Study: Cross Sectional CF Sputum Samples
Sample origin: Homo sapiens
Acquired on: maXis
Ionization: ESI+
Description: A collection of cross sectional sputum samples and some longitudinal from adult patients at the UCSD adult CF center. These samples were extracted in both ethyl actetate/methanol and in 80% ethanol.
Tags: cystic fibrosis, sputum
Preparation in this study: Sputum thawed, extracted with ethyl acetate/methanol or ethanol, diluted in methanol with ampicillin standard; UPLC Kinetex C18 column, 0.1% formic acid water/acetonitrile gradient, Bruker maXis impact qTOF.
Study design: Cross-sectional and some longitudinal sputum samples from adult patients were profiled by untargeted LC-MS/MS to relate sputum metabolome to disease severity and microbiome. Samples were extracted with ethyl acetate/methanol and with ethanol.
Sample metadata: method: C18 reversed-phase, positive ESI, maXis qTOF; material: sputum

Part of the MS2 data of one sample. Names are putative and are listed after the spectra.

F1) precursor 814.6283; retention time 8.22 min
814.6288 6 C46H89NO8P+ (precursor)
812.6531 4
812.6010 7
811.6055 4
811.5677 5
711.9310 5
629.5543 5
549.0108 4
374.2943 5
370.8600 4
252.9119 4
227.1758 4
207.9957 13
185.0752 13
184.0730 100 C5H15NO4P+
147.9827 5
146.9833 13 C4H4O4P+
141.1638 4 C10H21+
129.0316 4 C2H10O4P+
123.9566 4
101.9490 4
98.9822 4
F2) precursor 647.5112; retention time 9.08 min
615.3395 17
577.4768 11
407.3180 10
397.2307 11
396.3714 9
363.3086 11
349.2820 10
327.2419 11
308.8616 10
305.1659 9
255.0935 12
249.9742 12
232.0679 11
230.9790 15
224.0824 10
216.0761 15
186.0701 13
185.0709 23 C11H9N2O+
184.0725 100 C5H15NO4P+
137.0585 12 C8H9O2+
104.1020 12
77.8791 11
F3) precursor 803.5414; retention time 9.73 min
799.6196 3
748.4868 4
747.4827 3
431.2708 4
415.2764 6
414.2696 25
413.2660 100
410.4715 4
361.4040 3
301.1384 8
288.9372 3
260.1745 3
246.1199 3
186.1215 3
184.0741 18 C9H12O4+•
181.1140 3
148.9880 4
147.9827 3
147.0025 3
146.9833 5
113.1330 4
52.0562 3
F4) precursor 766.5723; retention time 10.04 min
766.5754 12 C44H81NO7P+ (precursor)
708.4860 8
707.5012 12 C41H72O7P+ loss of C3H9N
636.4453 5
563.5422 7
559.5176 8
508.5936 5
443.2633 5
434.8160 7
401.9473 7
394.8015 5
382.8500 6
308.2852 6
302.8054 6
185.0751 9
184.0727 100 C5H15NO4P+
158.1637 7
151.9483 7
146.9807 7
131.0765 8
117.0915 7 C6H13O2+
67.0333 5

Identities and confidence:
F1 (814.6283): Likely formula C46H88NO8P ([M+H]+, ion C46H89NO8P+). Likely class: Glycerophospholipids.
F2 (647.5112): sphingomyelin; SM 30:1;O2; C35H71N2O6P; [M+H]+.
F3 (803.5414): Composition C48H76NaO8+; not identified further.
F4 (766.5723): Composition C44H81NO7P+; not identified further. Likely class: Glycerophospholipids.
